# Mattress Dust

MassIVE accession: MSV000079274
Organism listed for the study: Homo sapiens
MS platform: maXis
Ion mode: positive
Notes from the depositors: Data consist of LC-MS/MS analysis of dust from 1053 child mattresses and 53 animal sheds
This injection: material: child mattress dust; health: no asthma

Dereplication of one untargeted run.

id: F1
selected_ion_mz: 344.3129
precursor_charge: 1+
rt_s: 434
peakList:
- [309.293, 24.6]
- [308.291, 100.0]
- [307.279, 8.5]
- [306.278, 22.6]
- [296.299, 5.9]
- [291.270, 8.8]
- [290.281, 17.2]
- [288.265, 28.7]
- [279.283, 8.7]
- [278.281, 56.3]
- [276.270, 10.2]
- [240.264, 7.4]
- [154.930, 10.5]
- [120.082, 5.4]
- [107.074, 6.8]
Likely formula C20H41NO3 ([M+H]+, ion C20H42NO3+). Estimated probability 0.98.
Peaks:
  120.082 C8H10N+
  276.270 C19H34N+ (loss of CH8O3)
  278.281 C19H36N+ (loss of CH6O3)
  290.281 C20H36N+ (loss of 3 H2O)
  291.270 C20H35O+ (loss of 2 H2O + NH3)
  308.291 C20H38NO+ (loss of 2 H2O)

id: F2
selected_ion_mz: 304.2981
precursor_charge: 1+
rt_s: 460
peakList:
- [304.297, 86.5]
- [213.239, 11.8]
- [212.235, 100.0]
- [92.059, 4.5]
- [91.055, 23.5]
[M]+ of C21H38N: Benzododecinium, CCCCCCCCCCCC[N+](C)(C)Cc1ccccc1, or an isomer much like it. Estimated probability 0.97.
Peaks:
  91.055 C7H7+
  212.235 C14H30N+ (loss of C7H8)
  304.297 C21H38N+ precursor
Possible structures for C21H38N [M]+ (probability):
  Benzododecinium, CCCCCCCCCCCC[N+](C)(C)Cc1ccccc1 (97%)
  something else (3%)

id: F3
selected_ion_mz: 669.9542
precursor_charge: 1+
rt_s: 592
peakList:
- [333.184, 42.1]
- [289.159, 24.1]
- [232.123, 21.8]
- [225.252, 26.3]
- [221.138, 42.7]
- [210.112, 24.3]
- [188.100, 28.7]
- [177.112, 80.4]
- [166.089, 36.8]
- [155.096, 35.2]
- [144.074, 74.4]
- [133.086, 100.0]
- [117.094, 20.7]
Formula C19H15BrFN7O12 ([M+K]+), rings plus double bonds: 15. No structure assigned.

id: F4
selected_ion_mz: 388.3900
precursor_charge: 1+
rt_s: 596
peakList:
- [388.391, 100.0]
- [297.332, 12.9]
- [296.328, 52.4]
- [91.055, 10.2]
[M]+ of C27H50N: N-Benzyldimethylstearyl ammonium, CCCCCCCCCCCCCCCCCC[N+](C)(C)Cc1ccccc1, or an isomer much like it. Estimated probability 0.94.
Peaks:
  91.055 C7H7+
  296.328 C20H42N+ (loss of C7H8)
  388.391 C27H50N+ precursor
Possible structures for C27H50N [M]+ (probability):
  N-Benzyldimethylstearyl ammonium, CCCCCCCCCCCCCCCCCC[N+](C)(C)Cc1ccccc1 (94%)
  something else (6%)

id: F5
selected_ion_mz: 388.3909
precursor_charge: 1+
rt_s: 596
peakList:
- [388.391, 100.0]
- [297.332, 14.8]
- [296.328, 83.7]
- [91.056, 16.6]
[M]+ of C27H50N: N-Benzyldimethylstearyl ammonium, CCCCCCCCCCCCCCCCCC[N+](C)(C)Cc1ccccc1, or an isomer much like it. Estimated probability 0.94.
Peaks:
  91.056 C7H7+
  296.328 C20H42N+ (loss of C7H8)
  388.391 C27H50N+ precursor
Possible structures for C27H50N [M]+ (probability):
  N-Benzyldimethylstearyl ammonium, CCCCCCCCCCCCCCCCCC[N+](C)(C)Cc1ccccc1 (94%)
  something else (6%)
